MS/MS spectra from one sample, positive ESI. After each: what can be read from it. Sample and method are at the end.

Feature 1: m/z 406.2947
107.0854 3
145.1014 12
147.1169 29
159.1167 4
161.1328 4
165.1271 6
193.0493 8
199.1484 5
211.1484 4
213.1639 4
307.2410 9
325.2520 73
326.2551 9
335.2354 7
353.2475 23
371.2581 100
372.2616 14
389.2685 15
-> The ion is C24H40NO4+. Likely class: Steroids and steroid derivatives. tR 329 s.
Fragment ions: m/z 145.1014 C11H13+ | m/z 147.1169 C11H15+ | m/z 161.1328 C12H17+ | m/z 165.1271 C11H17O+ | m/z 193.0493 C10H9O4+ | m/z 199.1484 C15H19+ | m/z 211.1484 C16H19+ (C8H21NO4 lost) | m/z 213.1639 C16H21+ (C8H19NO4 lost) | m/z 307.2410 C23H31+ (CH9NO4 lost) | m/z 325.2520 C23H33O+ (CH7NO3 lost) | m/z 335.2354 C24H31O+ (H9NO3 lost) | m/z 353.2475 C24H33O2+ (2 H2O + NH3 lost) | m/z 371.2581 C24H35O3+ (H2O + NH3 lost) | m/z 389.2685 C24H37O4+ (NH3 lost)

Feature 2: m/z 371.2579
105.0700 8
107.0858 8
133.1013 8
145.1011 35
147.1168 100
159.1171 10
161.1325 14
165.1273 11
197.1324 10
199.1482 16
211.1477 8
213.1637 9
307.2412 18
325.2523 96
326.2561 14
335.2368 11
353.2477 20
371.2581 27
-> The ion is C24H35O3+. Likely class: Steroids and steroid derivatives. Possibly an in-source product of scan 1. tR 330 s.
Fragment ions: m/z 105.0700 C8H9+ | m/z 107.0858 C8H11+ | m/z 133.1013 C10H13+ | m/z 145.1011 C11H13+ | m/z 147.1168 C11H15+ | m/z 159.1171 C12H15+ | m/z 161.1325 C12H17+ | m/z 165.1273 C11H17O+ | m/z 197.1324 C15H17+ (C9H18O3 lost) | m/z 199.1482 C15H19+ (C9H16O3 lost) | m/z 211.1477 C16H19+ (C8H16O3 lost) | m/z 213.1637 C16H21+ (C8H14O3 lost) | m/z 307.2412 C23H31+ (CH2O2 + H2O lost) | m/z 325.2523 C23H33O+ (CH2O2 lost) | m/z 335.2368 C24H31O+ (2 H2O lost) | m/z 353.2477 C24H33O2+ (H2O lost) | m/z 371.2581 C24H35O3+ precursor

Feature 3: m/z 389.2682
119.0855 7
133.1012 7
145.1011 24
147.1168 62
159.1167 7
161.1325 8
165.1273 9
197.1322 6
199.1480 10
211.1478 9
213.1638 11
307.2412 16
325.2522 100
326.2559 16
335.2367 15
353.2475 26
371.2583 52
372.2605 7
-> The ion is C24H37O4+. Likely class: Steroids and steroid derivatives. tR 331 s.
Fragment ions: m/z 119.0855 C9H11+ | m/z 133.1012 C10H13+ | m/z 145.1011 C11H13+ | m/z 147.1168 C11H15+ | m/z 159.1167 C12H15+ | m/z 161.1325 C12H17+ | m/z 165.1273 C11H17O+ | m/z 197.1322 C15H17+ (C9H20O4 lost) | m/z 199.1480 C15H19+ (C9H18O4 lost) | m/z 211.1478 C16H19+ (C8H18O4 lost) | m/z 213.1638 C16H21+ (C8H16O4 lost) | m/z 307.2412 C23H31+ (CH6O4 lost) | m/z 325.2522 C23H33O+ (CH2O2 + H2O lost) | m/z 335.2367 C24H31O+ (3 H2O lost) | m/z 353.2475 C24H33O2+ (2 H2O lost) | m/z 371.2583 C24H35O3+ (H2O lost)

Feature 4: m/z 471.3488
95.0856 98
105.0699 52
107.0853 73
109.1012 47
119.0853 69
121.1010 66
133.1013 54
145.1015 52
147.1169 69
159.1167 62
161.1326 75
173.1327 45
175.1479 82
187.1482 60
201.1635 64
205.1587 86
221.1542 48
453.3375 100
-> Ion C30H47O4+, likely [M+H]+ of C30H46O4; structure open. Likely class: Prenol lipids. tR 334 s.
Candidates for C30H46O4 [M+H]+, with the chance of each: C=C(C)C1CCC2(C(=O)O)CCC3(C)C(CCC4C5(C)CCC(=O)C(C)(C)C5C(O)CC43C)C12: 0.10 | Gypsogenin, CC1(C)CCC2(C(=O)O)CCC3(C)C(=CCC4C5(C)CCC(O)C(C)(C=O)C5CCC43C)C2C1: 0.07 | none of these: 0.83
Fragment ions: m/z 95.0856 C7H11+ | m/z 105.0699 C8H9+ | m/z 107.0853 C8H11+ | m/z 109.1012 C8H13+ | m/z 119.0853 C9H11+ | m/z 121.1010 C9H13+ | m/z 133.1013 C10H13+ | m/z 145.1015 C11H13+ | m/z 147.1169 C11H15+ | m/z 159.1167 C12H15+ | m/z 161.1326 C12H17+ | m/z 173.1327 C13H17+ | m/z 175.1479 C13H19+ | m/z 187.1482 C14H19+ | m/z 201.1635 C15H21+ | m/z 205.1587 C14H21O+ | m/z 221.1542 C14H21O2+ | m/z 453.3375 C30H45O3+ (H2O lost)

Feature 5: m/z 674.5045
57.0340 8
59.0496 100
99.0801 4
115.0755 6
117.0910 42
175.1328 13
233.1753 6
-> [M+NH4]+ of C33H68O12: PPG (11), CC(O)COC(C)COC(C)COC(C)COC(C)COC(C)COC(C)COC(C)COC(C)COC(C)COC(C)CO. Likely class: Organooxygen compounds. tR 334 s.
Candidates for C33H68O12 [M+NH4]+, with the chance of each: PPG (11), CC(O)COC(C)COC(C)COC(C)COC(C)COC(C)COC(C)COC(C)COC(C)COC(C)COC(C)CO: 0.94 | none of these: 0.06
Fragment ions: m/z 57.0340 C3H5O+ | m/z 59.0496 C3H7O+ | m/z 115.0755 C6H11O2+ | m/z 117.0910 C6H13O2+ | m/z 175.1328 C9H19O3+ | m/z 233.1753 C12H25O4+

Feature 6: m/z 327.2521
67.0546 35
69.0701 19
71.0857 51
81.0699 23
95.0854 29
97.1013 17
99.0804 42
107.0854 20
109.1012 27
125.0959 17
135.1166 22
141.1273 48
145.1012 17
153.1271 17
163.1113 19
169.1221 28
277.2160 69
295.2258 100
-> Ion C19H35O4+, likely [M+H]+ of C19H34O4; structure open. Likely class: Fatty Acyls. tR 335 s.
Candidates for C19H34O4 [M+H]+, with the chance of each: CCCCCC(=O)CCCC(=O)CCCCCCCC(=O)OC (in silico): 0.12 | none of these: 0.88
Fragment ions: m/z 67.0546 C5H7+ | m/z 69.0701 C5H9+ | m/z 71.0857 C5H11+ | m/z 81.0699 C6H9+ | m/z 95.0854 C7H11+ | m/z 97.1013 C7H13+ | m/z 99.0804 C6H11O+ | m/z 107.0854 C8H11+ | m/z 109.1012 C8H13+ | m/z 125.0959 C8H13O+ | m/z 135.1166 C10H15+ (C9H20O4 lost) | m/z 141.1273 C9H17O+ (C10H18O3 lost) | m/z 145.1012 C11H13+ (C8H22O4 lost) | m/z 153.1271 C10H17O+ (C9H18O3 lost) | m/z 163.1113 C11H15O+ (C8H20O3 lost) | m/z 169.1221 C10H17O2+ (C9H18O2 lost) | m/z 277.2160 C18H29O2+ (CH6O2 lost) | m/z 295.2258 C18H31O3+ (CH4O lost)

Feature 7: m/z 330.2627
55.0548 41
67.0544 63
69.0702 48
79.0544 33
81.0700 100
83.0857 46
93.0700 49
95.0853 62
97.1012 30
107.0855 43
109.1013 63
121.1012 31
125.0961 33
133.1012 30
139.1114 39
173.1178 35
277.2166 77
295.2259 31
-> Ion C18H36NO4+, likely [M+NH4]+ of C18H32O4; structure open. tR 336 s.
Fragment ions: m/z 55.0548 C4H7+ | m/z 67.0544 C5H7+ | m/z 69.0702 C5H9+ | m/z 79.0544 C6H7+ | m/z 81.0700 C6H9+ | m/z 83.0857 C6H11+ | m/z 93.0700 C7H9+ | m/z 95.0853 C7H11+ | m/z 97.1012 C7H13+ | m/z 107.0855 C8H11+ | m/z 109.1013 C8H13+ | m/z 121.1012 C9H13+ | m/z 125.0961 C8H13O+ | m/z 133.1012 C10H13+ (C8H23NO4 lost) | m/z 139.1114 C9H15O+ (C9H21NO3 lost) | m/z 173.1178 C9H17O3+ (C9H19NO lost) | m/z 277.2166 C18H29O2+ (2 H2O + NH3 lost) | m/z 295.2259 C18H31O3+ (H2O + NH3 lost)

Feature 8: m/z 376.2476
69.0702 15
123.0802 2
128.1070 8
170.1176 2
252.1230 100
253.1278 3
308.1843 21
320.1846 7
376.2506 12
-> The ion is C22H34NO4+. tR 339 s.
Fragment ions: m/z 69.0702 C5H9+ | m/z 128.1070 C7H14NO+ | m/z 252.1230 C13H18NO4+ (C9H16 lost) | m/z 308.1843 C17H26NO4+ (C5H8 lost) | m/z 320.1846 C18H26NO4+ (C4H8 lost) | m/z 376.2506 C22H34NO4+ precursor

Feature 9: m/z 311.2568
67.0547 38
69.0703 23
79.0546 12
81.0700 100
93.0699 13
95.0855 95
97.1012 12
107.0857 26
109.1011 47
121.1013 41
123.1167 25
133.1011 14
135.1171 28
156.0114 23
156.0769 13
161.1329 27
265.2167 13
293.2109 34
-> The ion is C19H35O3+. Likely class: Fatty Acyls. tR 339 s.
Fragment ions: m/z 67.0547 C5H7+ | m/z 69.0703 C5H9+ | m/z 79.0546 C6H7+ | m/z 81.0700 C6H9+ | m/z 93.0699 C7H9+ | m/z 95.0855 C7H11+ | m/z 97.1012 C7H13+ | m/z 107.0857 C8H11+ | m/z 109.1011 C8H13+ | m/z 121.1013 C9H13+ (C10H22O3 lost) | m/z 123.1167 C9H15+ (C10H20O3 lost) | m/z 133.1011 C10H13+ (C9H22O3 lost) | m/z 135.1171 C10H15+ (C9H20O3 lost) | m/z 161.1329 C12H17+ (C7H18O3 lost) | m/z 265.2167 C17H29O2+ (C2H6O lost)

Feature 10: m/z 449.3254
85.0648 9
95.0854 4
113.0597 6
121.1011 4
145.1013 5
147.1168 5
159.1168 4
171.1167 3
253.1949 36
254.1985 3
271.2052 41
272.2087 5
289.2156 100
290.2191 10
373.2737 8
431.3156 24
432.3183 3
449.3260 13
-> The ion is C27H45O5+. Likely class: Steroids and steroid derivatives. tR 343 s.
Fragment ions: m/z 85.0648 C5H9O+ | m/z 113.0597 C6H9O2+ | m/z 121.1011 C9H13+ | m/z 145.1013 C11H13+ | m/z 147.1168 C11H15+ | m/z 159.1168 C12H15+ | m/z 271.2052 C19H27O+ (C8H18O4 lost) | m/z 289.2156 C19H29O2+ (C8H16O3 lost) | m/z 373.2737 C24H37O3+ (C3H8O2 lost) | m/z 431.3156 C27H43O4+ (H2O lost) | m/z 449.3260 C27H45O5+ precursor

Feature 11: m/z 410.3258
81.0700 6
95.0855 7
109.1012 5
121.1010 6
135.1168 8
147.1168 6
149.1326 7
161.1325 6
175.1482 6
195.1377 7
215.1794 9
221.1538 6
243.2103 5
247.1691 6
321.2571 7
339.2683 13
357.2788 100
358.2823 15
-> [M+NH4]+ of C24H40O4: ChenoDeoxyCholic acid, CC(CCC(=O)O)C1CCC2C3C(O)CC4CC(O)CCC4(C)C3CCC12C, or an isomer much like it. Likely class: Steroids and steroid derivatives. tR 345 s.
Candidates for C24H40O4 [M+NH4]+, with the chance of each: Deoxycholic acid, CC(CCC(=O)O)C1CCC2C3CCC4CC(O)CCC4(C)C3CC(O)C12C: 0.30 | ChenoDeoxyCholic acid, CC(CCC(=O)O)C1CCC2C3C(O)CC4CC(O)CCC4(C)C3CCC12C: 0.11 | Hyodeoxycholic acid, CC(CCC(=O)O)C1CCC2C3CC(O)C4CC(O)CCC4(C)C3CCC12C: 0.09 | 11beta,12beta-Dihydroxy-5beta-cholan-24-oic Acid, CC(CCC(=O)O)C1CCC2C3CCC4CCCCC4(C)C3C(O)C(O)C12C: 0.05 | CC(CCC(=O)O)C1CCC2C3CCC4CC(O)CCC4(C)C3C(O)CC12C: 0.05 | none of these: 0.40
Fragment ions: m/z 81.0700 C6H9+ | m/z 95.0855 C7H11+ | m/z 109.1012 C8H13+ | m/z 121.1010 C9H13+ | m/z 135.1168 C10H15+ | m/z 147.1168 C11H15+ | m/z 149.1326 C11H17+ | m/z 161.1325 C12H17+ | m/z 175.1482 C13H19+ | m/z 195.1377 C12H19O2+ | m/z 215.1794 C16H23+ (C8H21NO4 lost) | m/z 221.1538 C14H21O2+ (C10H23NO2 lost) | m/z 321.2571 C24H33+ (H11NO4 lost) | m/z 339.2683 C24H35O+ (H9NO3 lost) | m/z 357.2788 C24H37O2+ (2 H2O + NH3 lost)

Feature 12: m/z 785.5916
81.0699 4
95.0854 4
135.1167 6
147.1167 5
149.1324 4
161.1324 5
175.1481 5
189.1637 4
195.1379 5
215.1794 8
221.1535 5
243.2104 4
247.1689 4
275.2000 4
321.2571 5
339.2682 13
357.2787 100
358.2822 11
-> The ion is C48H81O8+. Likely class: Steroids and steroid derivatives. tR 345 s.
Candidates for C24H40O4 [2M+H]+, with the chance of each: Deoxycholic acid, CC(CCC(=O)O)C1CCC2C3CCC4CC(O)CCC4(C)C3CC(O)C12C: 0.30 | ChenoDeoxyCholic acid, CC(CCC(=O)O)C1CCC2C3C(O)CC4CC(O)CCC4(C)C3CCC12C: 0.13 | Hyodeoxycholic acid, CC(CCC(=O)O)C1CCC2C3CC(O)C4CC(O)CCC4(C)C3CCC12C: 0.05 | CC(CCC(=O)O)C1CCC2C3CCC4CC(O)CCC4(C)C3C(O)CC12C: 0.04 | 1beta,3alpha-Dihydroxy-5beta-cholan-24-oic Acid, CC(CCC(=O)O)C1CCC2C3CCC4CC(O)CC(O)C4(C)C3CCC12C: 0.03 | none of these: 0.45
Fragment ions: m/z 81.0699 C6H9+ | m/z 135.1167 C10H15+ | m/z 147.1167 C11H15+ | m/z 149.1324 C11H17+ | m/z 161.1324 C12H17+ | m/z 175.1481 C13H19+ | m/z 189.1637 C14H21+ | m/z 195.1379 C12H19O2+ | m/z 215.1794 C16H23+ | m/z 221.1535 C14H21O2+ | m/z 243.2104 C18H27+ | m/z 247.1689 C16H23O2+ | m/z 321.2571 C24H33+ | m/z 339.2682 C24H35O+ | m/z 357.2787 C24H37O2+

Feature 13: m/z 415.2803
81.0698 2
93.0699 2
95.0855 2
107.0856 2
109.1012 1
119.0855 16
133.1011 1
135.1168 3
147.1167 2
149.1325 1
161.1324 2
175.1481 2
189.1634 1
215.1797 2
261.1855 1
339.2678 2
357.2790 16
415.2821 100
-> Formula C24H40O4, ion [M+Na]+. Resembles ChenoDeoxyCholic acid (CC(CCC(=O)O)C1CCC2C3C(O)CC4CC(O)CCC4(C)C3CCC12C) but not peak for peak; possibly an isomer. Ambiguous: Deoxycholic acid (CC(CCC(=O)O)C1CCC2C3CCC4CC(O)CCC4(C)C3CC(O)C12C) fits too. Compound class: Steroids and steroid derivatives. tR 345 s.
Fragment ions: m/z 95.0855 C7H11+ | m/z 107.0856 C8H11+ | m/z 109.1012 C8H13+ | m/z 119.0855 C9H11+ | m/z 133.1011 C10H13+ | m/z 135.1168 C10H15+ | m/z 147.1167 C11H15+ | m/z 149.1325 C11H17+ | m/z 161.1324 C12H17+ | m/z 175.1481 C13H19+ | m/z 189.1634 C14H21+ | m/z 215.1797 C16H23+ | m/z 261.1855 C17H25O2+ (C7H15NaO2 lost) | m/z 339.2678 C24H35O+ (H5NaO3 lost) | m/z 357.2790 C24H37O2+ (H3NaO2 lost) | m/z 415.2821 C24H40NaO4+ precursor

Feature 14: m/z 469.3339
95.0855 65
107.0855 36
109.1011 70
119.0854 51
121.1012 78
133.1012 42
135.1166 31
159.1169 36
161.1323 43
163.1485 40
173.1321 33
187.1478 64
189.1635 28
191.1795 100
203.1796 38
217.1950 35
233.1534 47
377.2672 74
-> The ion is C30H45O4+. Likely class: Prenol lipids. tR 345 s.
Fragment ions: m/z 95.0855 C7H11+ | m/z 107.0855 C8H11+ | m/z 109.1011 C8H13+ | m/z 119.0854 C9H11+ | m/z 121.1012 C9H13+ | m/z 133.1012 C10H13+ | m/z 135.1166 C10H15+ | m/z 159.1169 C12H15+ | m/z 161.1323 C12H17+ | m/z 163.1485 C12H19+ | m/z 173.1321 C13H17+ | m/z 187.1478 C14H19+ | m/z 189.1635 C14H21+ | m/z 191.1795 C14H23+ | m/z 203.1796 C15H23+ | m/z 217.1950 C16H25+ | m/z 233.1534 C15H21O2+ | m/z 377.2672 C23H37O4+ (C7H8 lost)

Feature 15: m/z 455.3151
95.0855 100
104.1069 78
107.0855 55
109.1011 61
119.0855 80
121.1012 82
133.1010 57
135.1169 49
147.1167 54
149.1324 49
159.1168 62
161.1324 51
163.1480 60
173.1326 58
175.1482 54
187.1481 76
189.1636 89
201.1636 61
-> The ion is C29H43O4+. tR 348 s.
Fragment ions: m/z 95.0855 C7H11+ | m/z 107.0855 C8H11+ | m/z 109.1011 C8H13+ | m/z 119.0855 C9H11+ | m/z 121.1012 C9H13+ | m/z 133.1010 C10H13+ | m/z 135.1169 C10H15+ | m/z 147.1167 C11H15+ | m/z 149.1324 C11H17+ | m/z 159.1168 C12H15+ | m/z 161.1324 C12H17+ | m/z 163.1480 C12H19+ | m/z 173.1326 C13H17+ | m/z 175.1482 C13H19+ | m/z 187.1481 C14H19+ | m/z 189.1636 C14H21+ | m/z 201.1636 C15H21+

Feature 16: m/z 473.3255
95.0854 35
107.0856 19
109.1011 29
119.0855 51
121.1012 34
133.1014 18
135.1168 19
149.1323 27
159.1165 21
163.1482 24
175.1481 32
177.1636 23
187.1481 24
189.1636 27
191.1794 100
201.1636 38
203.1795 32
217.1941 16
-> Ion C29H45O5+, likely [M+H]+ of C29H44O5; structure open. Likely class: Prenol lipids. tR 348 s.
Fragment ions: m/z 95.0854 C7H11+ | m/z 107.0856 C8H11+ | m/z 109.1011 C8H13+ | m/z 119.0855 C9H11+ | m/z 121.1012 C9H13+ | m/z 133.1014 C10H13+ | m/z 135.1168 C10H15+ | m/z 149.1323 C11H17+ | m/z 159.1165 C12H15+ | m/z 163.1482 C12H19+ | m/z 175.1481 C13H19+ | m/z 177.1636 C13H21+ | m/z 187.1481 C14H19+ | m/z 189.1636 C14H21+ | m/z 191.1794 C14H23+ | m/z 201.1636 C15H21+ | m/z 203.1795 C15H23+ | m/z 217.1941 C16H25+

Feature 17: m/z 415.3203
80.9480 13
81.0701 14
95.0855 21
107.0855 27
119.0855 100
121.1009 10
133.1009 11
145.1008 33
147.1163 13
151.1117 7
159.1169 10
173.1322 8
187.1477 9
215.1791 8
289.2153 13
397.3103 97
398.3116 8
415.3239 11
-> The ion is C27H43O3+. Likely class: Steroids and steroid derivatives. tR 349 s.
Fragment ions: m/z 81.0701 C6H9+ | m/z 95.0855 C7H11+ | m/z 107.0855 C8H11+ | m/z 119.0855 C9H11+ | m/z 121.1009 C9H13+ | m/z 133.1009 C10H13+ | m/z 145.1008 C11H13+ | m/z 147.1163 C11H15+ | m/z 151.1117 C10H15O+ | m/z 159.1169 C12H15+ | m/z 173.1322 C13H17+ | m/z 187.1477 C14H19+ | m/z 215.1791 C16H23+ | m/z 289.2153 C19H29O2+ (C8H14O lost) | m/z 397.3103 C27H41O2+ (H2O lost) | m/z 415.3239 C27H43O3+ precursor

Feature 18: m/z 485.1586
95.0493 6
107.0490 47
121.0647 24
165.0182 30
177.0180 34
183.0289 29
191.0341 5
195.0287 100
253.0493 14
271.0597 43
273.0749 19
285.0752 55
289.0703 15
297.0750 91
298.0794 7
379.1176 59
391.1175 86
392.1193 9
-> Ion C29H25O7+, likely [M+H]+ of C29H24O7; structure open. Likely class: Diarylheptanoids. tR 349 s.
Fragment ions: m/z 95.0493 C6H7O+ | m/z 107.0490 C7H7O+ | m/z 121.0647 C8H9O+ | m/z 165.0182 C8H5O4+ | m/z 177.0180 C9H5O4+ | m/z 183.0289 C8H7O5+ | m/z 191.0341 C10H7O4+ | m/z 195.0287 C9H7O5+ | m/z 253.0493 C15H9O4+ | m/z 271.0597 C15H11O5+ | m/z 273.0749 C15H13O5+ | m/z 285.0752 C16H13O5+ | m/z 289.0703 C15H13O6+ (C14H12O lost) | m/z 297.0750 C17H13O5+ (C12H12O2 lost) | m/z 379.1176 C22H19O6+ (C7H6O lost) | m/z 391.1175 C23H19O6+ (C6H6O lost)

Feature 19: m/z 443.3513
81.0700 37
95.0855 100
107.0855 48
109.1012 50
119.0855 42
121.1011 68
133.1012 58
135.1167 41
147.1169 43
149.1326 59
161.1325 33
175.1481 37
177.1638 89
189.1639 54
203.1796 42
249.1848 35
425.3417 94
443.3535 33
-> Level 3: related to the [M+H]+ ion of Soyaspongenol C, CC1(C)C=CC2(C)CCC3(C)C(=CCC4C5(C)CCC(O)C(C)(CO)C5CCC43C)C2C1, with +O -CH2 (+1.9793 Da). That gives C29H46O3 ([M+H]+). Treat the relationship as a lead only. tR 350 s.
Fragment ions: m/z 81.0700 C6H9+ | m/z 95.0855 C7H11+ | m/z 107.0855 C8H11+ | m/z 109.1012 C8H13+ | m/z 119.0855 C9H11+ | m/z 121.1011 C9H13+ | m/z 133.1012 C10H13+ | m/z 135.1167 C10H15+ | m/z 147.1169 C11H15+ | m/z 149.1326 C11H17+ | m/z 161.1325 C12H17+ | m/z 175.1481 C13H19+ | m/z 177.1638 C13H21+ | m/z 189.1639 C14H21+ | m/z 203.1796 C15H23+ | m/z 249.1848 C16H25O2+ (C13H22O lost) | m/z 425.3417 C29H45O2+ (H2O lost) | m/z 443.3535 C29H47O3+ precursor

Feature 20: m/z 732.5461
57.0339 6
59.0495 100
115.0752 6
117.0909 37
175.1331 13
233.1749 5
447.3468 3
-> [M+NH4]+ of C36H74O13: PPG (12), CC(O)COC(C)COC(C)COC(C)COC(C)COC(C)COC(C)COC(C)COC(C)COC(C)COC(C)COC(C)CO. Likely class: Organooxygen compounds. tR 351 s.
Candidates for C36H74O13 [M+NH4]+, with the chance of each: PPG (12), CC(O)COC(C)COC(C)COC(C)COC(C)COC(C)COC(C)COC(C)COC(C)COC(C)COC(C)COC(C)CO: 0.95 | none of these: 0.05
Fragment ions: m/z 57.0339 C3H5O+ | m/z 59.0495 C3H7O+ | m/z 115.0752 C6H11O2+ | m/z 117.0909 C6H13O2+ | m/z 175.1331 C9H19O3+ | m/z 233.1749 C12H25O4+

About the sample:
Sample origin: Mus musculus
Instrument: Q Exactive
Preparation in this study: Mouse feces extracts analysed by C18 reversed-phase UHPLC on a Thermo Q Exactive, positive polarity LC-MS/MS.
Material: feces
Genotype: wild type
Medium: normal chow diet
Dataset: SEED - Fpr1
Tags: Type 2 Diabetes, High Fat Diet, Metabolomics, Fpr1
